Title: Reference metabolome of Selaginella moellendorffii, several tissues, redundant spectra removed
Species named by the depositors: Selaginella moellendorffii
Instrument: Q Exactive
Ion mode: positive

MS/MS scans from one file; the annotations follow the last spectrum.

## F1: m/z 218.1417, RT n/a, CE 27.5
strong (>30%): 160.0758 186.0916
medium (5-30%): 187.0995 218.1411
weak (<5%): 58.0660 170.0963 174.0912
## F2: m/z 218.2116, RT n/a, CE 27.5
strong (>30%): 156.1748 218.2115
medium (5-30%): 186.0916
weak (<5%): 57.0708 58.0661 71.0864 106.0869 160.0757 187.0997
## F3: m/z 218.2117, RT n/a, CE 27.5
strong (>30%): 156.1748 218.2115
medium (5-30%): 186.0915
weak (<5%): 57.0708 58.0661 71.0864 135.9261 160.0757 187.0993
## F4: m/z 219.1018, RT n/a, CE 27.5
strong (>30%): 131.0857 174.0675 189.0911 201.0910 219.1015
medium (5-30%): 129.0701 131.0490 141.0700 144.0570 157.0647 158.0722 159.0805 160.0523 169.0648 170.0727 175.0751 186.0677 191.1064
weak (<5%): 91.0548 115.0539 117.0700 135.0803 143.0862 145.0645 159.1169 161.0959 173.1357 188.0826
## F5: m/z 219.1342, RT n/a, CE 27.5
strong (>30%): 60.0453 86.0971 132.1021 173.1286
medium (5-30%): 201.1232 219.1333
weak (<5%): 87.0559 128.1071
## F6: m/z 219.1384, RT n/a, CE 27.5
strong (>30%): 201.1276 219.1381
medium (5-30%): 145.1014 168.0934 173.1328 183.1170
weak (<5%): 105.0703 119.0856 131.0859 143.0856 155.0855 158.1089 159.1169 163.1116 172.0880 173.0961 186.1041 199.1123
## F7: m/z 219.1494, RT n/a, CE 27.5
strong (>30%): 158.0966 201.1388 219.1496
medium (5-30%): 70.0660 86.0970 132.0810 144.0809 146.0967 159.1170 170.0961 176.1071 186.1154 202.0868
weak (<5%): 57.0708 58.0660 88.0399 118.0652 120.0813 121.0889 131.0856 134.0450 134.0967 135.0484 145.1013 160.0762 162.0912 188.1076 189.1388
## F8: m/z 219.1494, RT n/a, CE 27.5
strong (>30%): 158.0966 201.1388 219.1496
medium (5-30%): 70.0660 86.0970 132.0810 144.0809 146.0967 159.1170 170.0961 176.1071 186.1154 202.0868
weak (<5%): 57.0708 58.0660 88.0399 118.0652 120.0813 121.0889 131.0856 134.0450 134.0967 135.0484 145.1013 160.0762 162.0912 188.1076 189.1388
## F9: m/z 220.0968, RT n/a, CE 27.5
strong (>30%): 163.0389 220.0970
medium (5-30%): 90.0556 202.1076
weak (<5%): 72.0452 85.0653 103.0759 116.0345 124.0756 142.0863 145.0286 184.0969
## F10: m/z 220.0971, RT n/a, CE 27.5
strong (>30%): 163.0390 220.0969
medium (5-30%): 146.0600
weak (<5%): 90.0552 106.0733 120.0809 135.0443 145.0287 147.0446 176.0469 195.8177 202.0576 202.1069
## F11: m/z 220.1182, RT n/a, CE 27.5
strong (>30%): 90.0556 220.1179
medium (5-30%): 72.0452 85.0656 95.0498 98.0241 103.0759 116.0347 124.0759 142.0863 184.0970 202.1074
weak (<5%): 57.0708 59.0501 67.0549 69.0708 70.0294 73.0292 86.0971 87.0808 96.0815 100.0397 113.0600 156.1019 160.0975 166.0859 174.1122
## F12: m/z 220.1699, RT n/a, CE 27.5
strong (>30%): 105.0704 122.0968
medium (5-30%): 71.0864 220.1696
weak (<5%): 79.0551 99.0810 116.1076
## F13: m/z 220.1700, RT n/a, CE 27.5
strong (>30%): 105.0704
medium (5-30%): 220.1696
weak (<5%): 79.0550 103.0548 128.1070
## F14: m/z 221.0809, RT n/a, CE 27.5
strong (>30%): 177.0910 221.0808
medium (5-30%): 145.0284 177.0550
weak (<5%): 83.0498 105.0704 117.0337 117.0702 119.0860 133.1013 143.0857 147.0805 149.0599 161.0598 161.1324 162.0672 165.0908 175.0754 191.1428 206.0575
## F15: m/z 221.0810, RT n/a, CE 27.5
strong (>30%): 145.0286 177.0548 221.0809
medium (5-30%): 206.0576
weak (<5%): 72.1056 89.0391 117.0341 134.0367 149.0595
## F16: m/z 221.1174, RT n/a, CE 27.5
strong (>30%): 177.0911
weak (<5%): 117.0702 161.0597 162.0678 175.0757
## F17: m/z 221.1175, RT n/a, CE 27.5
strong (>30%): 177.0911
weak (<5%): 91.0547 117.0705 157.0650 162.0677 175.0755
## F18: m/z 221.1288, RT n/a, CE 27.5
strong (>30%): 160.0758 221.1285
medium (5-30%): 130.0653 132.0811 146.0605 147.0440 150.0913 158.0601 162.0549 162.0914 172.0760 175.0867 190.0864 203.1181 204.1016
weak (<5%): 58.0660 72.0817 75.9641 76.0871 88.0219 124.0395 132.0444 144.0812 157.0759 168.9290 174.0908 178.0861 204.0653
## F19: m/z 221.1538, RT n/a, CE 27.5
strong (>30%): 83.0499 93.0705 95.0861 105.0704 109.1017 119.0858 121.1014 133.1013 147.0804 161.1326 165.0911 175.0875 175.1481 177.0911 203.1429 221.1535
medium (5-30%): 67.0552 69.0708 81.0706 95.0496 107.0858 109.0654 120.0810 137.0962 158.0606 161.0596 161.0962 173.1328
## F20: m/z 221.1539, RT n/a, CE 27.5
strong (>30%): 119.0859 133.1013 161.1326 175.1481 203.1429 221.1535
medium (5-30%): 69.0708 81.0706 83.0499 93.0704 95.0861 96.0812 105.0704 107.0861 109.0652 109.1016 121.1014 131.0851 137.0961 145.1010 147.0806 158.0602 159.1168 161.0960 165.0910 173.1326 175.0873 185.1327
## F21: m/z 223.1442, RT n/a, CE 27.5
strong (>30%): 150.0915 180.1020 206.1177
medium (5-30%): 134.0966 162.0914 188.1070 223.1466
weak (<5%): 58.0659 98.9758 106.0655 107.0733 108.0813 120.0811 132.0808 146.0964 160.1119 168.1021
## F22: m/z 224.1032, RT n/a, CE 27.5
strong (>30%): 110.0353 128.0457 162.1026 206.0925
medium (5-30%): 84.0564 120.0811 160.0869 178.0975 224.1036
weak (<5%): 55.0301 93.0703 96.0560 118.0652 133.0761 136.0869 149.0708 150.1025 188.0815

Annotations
F1 (218.1417): Unassigned.
F2 (218.2116): Likely formula C12H27NO2 ([M+H]+, ion C12H28NO2+). Confidence 0.97.
Assigned peaks: 218.2115 = precursor; 156.1748 = C10H22N+ (loss of C2H6O2)
F3 (218.2117): Likely formula C12H27NO2 ([M+H]+, ion C12H28NO2+).
Assigned peaks: 218.2115 = precursor; 156.1748 = C10H22N+ (loss of C2H6O2); 71.0864 = C5H11+ (loss of C7H17NO2); 58.0661 = C3H8N+ (loss of C9H20O2)
F4 (219.1018): The ion is C13H15O3+.
Assigned peaks: 219.1015 = precursor; 201.0910 = C13H13O2+ (loss of H2O); 191.1064 = C12H15O2+ (loss of CO); 189.0911 = C12H13O2+ (loss of CH2O); 186.0677 = C12H10O2+•; 175.0751 = C11H11O2+ (loss of C2H4O); 174.0675 = C11H10O2+•; 169.0648 = C12H9O+ (loss of CH6O2); 159.0805 = C11H11O+ (loss of C2H4O2); 158.0722 = C11H10O+•; 157.0647 = C11H9O+ (loss of C2H6O2); 141.0700 = C11H9+ (loss of C2H6O3); 131.0857 = C10H11+ (loss of C3H4O3); 131.0490 = C9H7O+ (loss of C4H8O2); 129.0701 = C10H9+ (loss of C3H6O3)
F5 (219.1342): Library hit: Serylleucine; C9H18N2O4; [M+H]+; NC(CO)C(=O)NC(CC(C)C)C(=O)O. No standard was run, so an isomer is possible. Compound class: Organic acids and derivatives > Carboxylic acids and derivatives.
Assigned peaks: 219.1333 = precursor; 201.1232 = C9H17N2O3+ (loss of H2O); 173.1286 = C8H17N2O2+ (loss of CH2O2); 132.1021 = C6H14NO2+ (loss of C3H5NO2); 128.1071 = C7H14NO+ (loss of C2H5NO3); 87.0559 = C3H7N2O+ (loss of C6H12O3); 86.0971 = C5H12N+ (loss of C4H7NO4); 60.0453 = C2H6NO+ (loss of C7H13NO3)
F6 (219.1384): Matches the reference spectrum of Pterosin B. Formula C14H18O2, ion [M+H]+, structure Cc1cc2c(c(C)c1CCO)C(=O)C(C)C2. Compound class: Indanes.
Assigned peaks: 219.1381 = precursor; 201.1276 = C14H17O+ (loss of H2O); 183.1170 = C14H15+ (loss of 2 H2O); 173.1328 = C13H17+ (loss of CH2O2); 163.1116 = C11H15O+ (loss of C3H4O); 159.1169 = C12H15+ (loss of C2H4O2); 145.1014 = C11H13+ (loss of C3H6O2)
F7 (219.1494): Likely formula C13H18N2O ([M+H]+, ion C13H19N2O+). Confidence 0.98.
Assigned peaks: 219.1496 = precursor; 201.1388 = C13H17N2+ (loss of H2O); 188.1076 = C12H14NO+ (loss of CH5N); 186.1154 = C12H14N2+•; 176.1071 = C11H14NO+ (loss of C2H5N); 170.0961 = C12H12N+ (loss of CH7NO); 159.1170 = C12H15+ (loss of CH4N2O); 158.0966 = C11H12N+ (loss of C2H7NO); 146.0967 = C10H12N+ (loss of C3H7NO); 144.0809 = C10H10N+ (loss of C3H9NO); 132.0810 = C9H10N+ (loss of C4H9NO); 86.0970 = C5H12N+ (loss of C8H7NO); 70.0660 = C4H8N+ (loss of C9H11NO)
F8 (219.1494): Likely formula C13H18N2O ([M+H]+, ion C13H19N2O+).
Assigned peaks: 219.1496 = precursor; 201.1388 = C13H17N2+ (loss of H2O); 188.1076 = C12H14NO+ (loss of CH5N); 186.1154 = C12H14N2+•; 176.1071 = C11H14NO+ (loss of C2H5N); 170.0961 = C12H12N+ (loss of CH7NO); 159.1170 = C12H15+ (loss of CH4N2O); 158.0966 = C11H12N+ (loss of C2H7NO); 146.0967 = C10H12N+ (loss of C3H7NO); 144.0809 = C10H10N+ (loss of C3H9NO); 132.0810 = C9H10N+ (loss of C4H9NO); 86.0970 = C5H12N+ (loss of C8H7NO); 70.0660 = C4H8N+ (loss of C9H11NO)
F9 (220.0968): The ion is C12H14NO3+. Class: Cinnamic acids and derivatives.
Assigned peaks: 220.0970 = precursor; 163.0389 = C9H7O3+ (loss of C3H7N); 90.0556 = C3H8NO2+ (loss of C9H6O)
F10 (220.0971): The ion is C12H14NO3+. Class: Cinnamic acids and derivatives. Confidence 0.98.
Assigned peaks: 220.0969 = precursor; 163.0390 = C9H7O3+ (loss of C3H7N); 146.0600 = C9H8NO+ (loss of C3H6O2)
F11 (220.1182): [M+H]+, C9H17NO5, CC(C)(CO)C(O)C(=O)NCCC(=O)O, pantothenic acid [level 2].
Assigned peaks: 220.1179 = precursor; 202.1074 = C9H16NO4+ (loss of H2O); 184.0970 = C9H14NO3+ (loss of 2 H2O); 174.1122 = C8H16NO3+ (loss of CH2O2); 166.0859 = C9H12NO2+ (loss of 3 H2O); 160.0975 = C7H14NO3+ (loss of C2H4O2); 156.1019 = C8H14NO2+ (loss of CH2O2 + H2O); 142.0863 = C7H12NO2+ (loss of C2H6O3); 124.0759 = C7H10NO+ (loss of C2H8O4); 116.0347 = C4H6NO3+ (loss of C5H12O2); 113.0600 = C6H9O2+ (loss of C3H9NO3); 103.0759 = C5H11O2+ (loss of C4H7NO3); 100.0397 = C4H6NO2+ (loss of C5H12O3); 98.0241 = C4H4NO2+ (loss of C5H14O3); 95.0498 = C6H7O+ (loss of C3H11NO4); 90.0556 = C3H8NO2+ (loss of C6H10O3); 87.0808 = C5H11O+ (loss of C4H7NO4); 86.0971 = C5H12N+ (loss of C4H6O5); 85.0656 = C5H9O+ (loss of C4H9NO4); 73.0292 = C3H5O2+ (loss of C6H13NO3); 72.0452 = C3H6NO+ (loss of C6H12O4); 70.0294 = C3H4NO+ (loss of C6H14O4); 69.0708 = C5H9+ (loss of C4H9NO5); 67.0549 = C5H7+ (loss of C4H11NO5); 59.0501 = C3H7O+ (loss of C6H11NO4); 57.0708 = C4H9+ (loss of C5H9NO5)
F12 (220.1699): Likely formula C14H21NO ([M+H]+, ion C14H22NO+). Class: Fatty Acyls.
Assigned peaks: 220.1696 = precursor; 122.0968 = C8H12N+ (loss of C6H10O); 105.0704 = C8H9+ (loss of C6H13NO); 71.0864 = C5H11+ (loss of C9H11NO)
Structure candidates for C14H21NO [M+H]+, most likely first: 3-methyl-N-(2-phenylethyl)pentanamide, CCC(C)CC(=O)NCCc1ccccc1 0.13; Phenylethylamide 219.2, CCCCCC(=O)NCCc1ccccc1 0.09; other 0.78
F13 (220.1700): The ion is C14H22NO+. Class: Benzene and substituted derivatives. Confidence 1.00.
Assigned peaks: 220.1696 = precursor; 105.0704 = C8H9+ (loss of C6H13NO)
F14 (221.0809): The ion is C12H13O4+.
Assigned peaks: 221.0808 = precursor; 177.0910 = C11H13O2+ (loss of CO2); 177.0550 = C10H9O3+ (loss of C2H4O); 145.0284 = C9H5O2+ (loss of C3H8O2)
F15 (221.0810): The ion is C12H13O4+. Confidence 1.00.
Assigned peaks: 221.0809 = precursor; 206.0576 = C11H10O4+•; 177.0548 = C10H9O3+ (loss of C2H4O); 149.0595 = C9H9O2+ (loss of C3H4O2); 145.0286 = C9H5O2+ (loss of C3H8O2); 117.0341 = C8H5O+ (loss of C4H8O3)
F16 (221.1174): The ion is C13H17O3+. Confidence 1.00.
Assigned peaks: 177.0911 = C11H13O2+ (loss of C2H4O)
F17 (221.1175): The ion is C13H17O3+. Confidence 1.00.
Assigned peaks: 177.0911 = C11H13O2+ (loss of C2H4O)
F18 (221.1288): Likely formula C12H16N2O2 ([M+H]+, ion C12H17N2O2+). Confidence 0.84.
Assigned peaks: 221.1285 = precursor; 204.1016 = C12H14NO2+ (loss of NH3); 203.1181 = C12H15N2O+ (loss of H2O); 190.0864 = C11H12NO2+ (loss of CH5N); 175.0867 = C10H11N2O+ (loss of C2H6O); 172.0760 = C11H10NO+ (loss of CH7NO); 162.0914 = C10H12NO+ (loss of C2H5NO); 162.0549 = C9H8NO2+ (loss of C3H9N); 160.0758 = C10H10NO+ (loss of C2H7NO); 158.0601 = C10H8NO+ (loss of C2H9NO); 150.0913 = C9H12NO+ (loss of C3H5NO); 147.0440 = C9H7O2+ (loss of C3H10N2); 146.0605 = C9H8NO+ (loss of C3H9NO); 144.0812 = C10H10N+ (loss of C2H7NO2); 132.0811 = C9H10N+ (loss of C3H7NO2); 132.0444 = C8H6NO+ (loss of C4H11NO); 130.0653 = C9H8N+ (loss of C3H9NO2)
Structure candidates for C12H16N2O2 [M+H]+, most likely first: 3-[2-(2-hydroxyethylamino)ethyl]-1H-indol-5-ol, OCCNCCc1c[nH]c2ccc(O)cc12 0.19; N-(3-aminopropyl)-3-(4-hydroxyphenyl)prop-2-enimidic acid, NCCCNC(=O)C=Cc1ccc(O)cc1 0.06; 3-[2-(1-hydroxyethylamino)ethyl]-1H-indol-5-ol, CC(O)NCCc1c[nH]c2ccc(O)cc12 0.05; other 0.70
F19 (221.1538): Precursor ion composition C14H21O2+; no structure assigned.
Assigned peaks: 221.1535 = precursor; 203.1429 = C14H19O+ (loss of H2O); 177.0911 = C11H13O2+ (loss of C3H8); 175.1481 = C13H19+ (loss of CH2O2); 173.1328 = C13H17+ (loss of CH4O2); 165.0911 = C10H13O2+ (loss of C4H8); 161.1326 = C12H17+ (loss of C2H4O2); 161.0962 = C11H13O+ (loss of C3H8O); 147.0804 = C10H11O+ (loss of C4H10O); 137.0962 = C9H13O+ (loss of C5H8O); 133.1013 = C10H13+ (loss of C4H8O2); 121.1014 = C9H13+ (loss of C5H8O2); 119.0858 = C9H11+ (loss of C5H10O2); 109.1017 = C8H13+ (loss of C6H8O2); 109.0654 = C7H9O+ (loss of C7H12O); 107.0858 = C8H11+ (loss of C6H10O2); 105.0704 = C8H9+ (loss of C6H12O2); 95.0861 = C7H11+ (loss of C7H10O2); 95.0496 = C6H7O+ (loss of C8H14O); 93.0705 = C7H9+ (loss of C7H12O2); 83.0499 = C5H7O+ (loss of C9H14O); 81.0706 = C6H9+ (loss of C8H12O2); 69.0708 = C5H9+ (loss of C9H12O2); 67.0552 = C5H7+ (loss of C9H14O2)
F20 (221.1539): The ion is C14H21O2+.
Assigned peaks: 221.1535 = precursor; 203.1429 = C14H19O+ (loss of H2O); 185.1327 = C14H17+ (loss of 2 H2O); 175.1481 = C13H19+ (loss of CH2O2); 173.1326 = C13H17+ (loss of CH4O2); 165.0910 = C10H13O2+ (loss of C4H8); 161.1326 = C12H17+ (loss of C2H4O2); 161.0960 = C11H13O+ (loss of C3H8O); 159.1168 = C12H15+ (loss of C2H6O2); 147.0806 = C10H11O+ (loss of C4H10O); 145.1010 = C11H13+ (loss of C3H8O2); 137.0961 = C9H13O+ (loss of C5H8O); 133.1013 = C10H13+ (loss of C4H8O2); 131.0851 = C10H11+ (loss of C4H10O2); 121.1014 = C9H13+ (loss of C5H8O2); 119.0859 = C9H11+ (loss of C5H10O2); 109.1016 = C8H13+ (loss of C6H8O2); 109.0652 = C7H9O+ (loss of C7H12O); 107.0861 = C8H11+ (loss of C6H10O2); 105.0704 = C8H9+ (loss of C6H12O2); 95.0861 = C7H11+ (loss of C7H10O2); 93.0704 = C7H9+ (loss of C7H12O2); 83.0499 = C5H7O+ (loss of C9H14O); 81.0706 = C6H9+ (loss of C8H12O2); 69.0708 = C5H9+ (loss of C9H12O2)
F21 (223.1442): The ion is C12H19N2O2+.
Assigned peaks: 223.1466 = precursor; 206.1177 = C12H16NO2+ (loss of NH3); 188.1070 = C12H14NO+ (loss of H2O + NH3); 180.1020 = C10H14NO2+ (loss of C2H5N); 162.0914 = C10H12NO+ (loss of C2H7NO); 150.0915 = C9H12NO+ (loss of C3H7NO); 146.0964 = C10H12N+ (loss of C2H7NO2); 134.0966 = C9H12N+ (loss of C3H7NO2)
F22 (224.1032): Likely formula C10H13N3O3 ([M+H]+, ion C10H14N3O3+).
Assigned peaks: 224.1036 = precursor; 206.0925 = C10H12N3O2+ (loss of H2O); 188.0815 = C10H10N3O+ (loss of 2 H2O); 178.0975 = C9H12N3O+ (loss of CH2O2); 162.1026 = C9H12N3+ (loss of CH2O3); 160.0869 = C9H10N3+ (loss of CH2O2 + H2O); 128.0457 = C4H6N3O2+ (loss of C6H8O); 120.0811 = C8H10N+ (loss of C2H4N2O3); 118.0652 = C8H8N+ (loss of C2H6N2O3); 110.0353 = C4H4N3O+ (loss of C6H10O2); 84.0564 = C3H6N3+ (loss of C7H8O3)
